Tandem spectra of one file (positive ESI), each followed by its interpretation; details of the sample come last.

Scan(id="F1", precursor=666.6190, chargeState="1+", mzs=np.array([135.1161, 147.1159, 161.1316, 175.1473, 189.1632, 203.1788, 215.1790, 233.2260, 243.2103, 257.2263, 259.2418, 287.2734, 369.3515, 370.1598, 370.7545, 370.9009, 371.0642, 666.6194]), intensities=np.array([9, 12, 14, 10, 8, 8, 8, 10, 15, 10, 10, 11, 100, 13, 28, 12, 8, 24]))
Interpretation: [M+NH4]+ of CE 18:2, C45H76O2 (rule-based lipid annotation). The chain is known only by its carbons and double bonds. Observed at 10.6 min.

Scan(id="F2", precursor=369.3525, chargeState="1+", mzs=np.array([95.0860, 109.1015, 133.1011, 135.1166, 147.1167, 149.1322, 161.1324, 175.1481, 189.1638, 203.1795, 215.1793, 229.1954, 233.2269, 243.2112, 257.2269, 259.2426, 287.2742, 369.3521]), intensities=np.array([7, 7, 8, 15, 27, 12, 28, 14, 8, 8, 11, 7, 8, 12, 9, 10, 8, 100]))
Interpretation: The ion is C27H45+. Likely class: Steroids and steroid derivatives. Confidence 1.00. Observed at 10.7 min.

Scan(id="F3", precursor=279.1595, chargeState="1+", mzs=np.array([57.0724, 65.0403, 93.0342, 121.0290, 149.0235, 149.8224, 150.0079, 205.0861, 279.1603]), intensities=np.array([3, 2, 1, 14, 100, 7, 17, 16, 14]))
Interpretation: Fragments: 205.0861 C12H13O3+, 149.0235 C8H5O3+, 121.0290 C7H5O2+. C16H23O4+; most likely C16H22O4 as [M+H]+. No structure assigned. Confidence 0.96. Observed at 11.4 min.
Chance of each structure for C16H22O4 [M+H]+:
- Octyl hydrogen phthalate, CCCCCCCCOC(=O)c1ccccc1C(=O)O 30%
- Dibutyl phthalate, CCCCOC(=O)c1ccccc1C(=O)OCCCC 21%
- Diisobutyl phthalate, CC(C)COC(=O)c1ccccc1C(=O)OCC(C)C 4%
- none of these 45%

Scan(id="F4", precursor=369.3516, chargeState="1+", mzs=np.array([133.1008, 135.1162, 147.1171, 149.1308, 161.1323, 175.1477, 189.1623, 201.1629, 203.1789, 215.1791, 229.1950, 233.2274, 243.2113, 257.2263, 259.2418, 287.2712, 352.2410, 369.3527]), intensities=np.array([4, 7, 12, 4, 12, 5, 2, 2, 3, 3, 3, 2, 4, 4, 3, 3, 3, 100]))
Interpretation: Fragment formulas: 161.1323 C12H17+, 147.1171 C11H15+, 135.1162 C10H15+. The ion is C27H45+. Likely class: Steroids and steroid derivatives. Confidence 1.00. Observed at 12.8 min.

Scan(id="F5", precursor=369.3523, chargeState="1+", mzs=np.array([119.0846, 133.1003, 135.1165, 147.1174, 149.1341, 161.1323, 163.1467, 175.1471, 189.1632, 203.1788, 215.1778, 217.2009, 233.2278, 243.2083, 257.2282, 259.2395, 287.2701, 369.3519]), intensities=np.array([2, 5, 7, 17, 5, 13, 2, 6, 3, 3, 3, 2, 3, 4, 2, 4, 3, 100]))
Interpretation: Main product ions: 161.1323 C12H17+, 147.1174 C11H15+. The ion is C27H45+. Likely class: Steroids and steroid derivatives. Confidence 1.00. Observed at 18.3 min.

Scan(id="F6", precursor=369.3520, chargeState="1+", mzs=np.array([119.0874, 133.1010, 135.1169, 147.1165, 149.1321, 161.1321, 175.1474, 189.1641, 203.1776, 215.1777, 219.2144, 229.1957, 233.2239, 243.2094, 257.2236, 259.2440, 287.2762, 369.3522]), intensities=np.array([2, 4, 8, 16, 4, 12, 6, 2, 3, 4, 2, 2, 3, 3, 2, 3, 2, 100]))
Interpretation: Assigned ions: 175.1474 C13H19+, 161.1321 C12H17+, 147.1165 C11H15+, 135.1169 C10H15+. The ion is C27H45+. Confidence 1.00. Observed at 18.5 min.

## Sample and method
This injection: method: QTOF positive mode; run type: pooled QC
Data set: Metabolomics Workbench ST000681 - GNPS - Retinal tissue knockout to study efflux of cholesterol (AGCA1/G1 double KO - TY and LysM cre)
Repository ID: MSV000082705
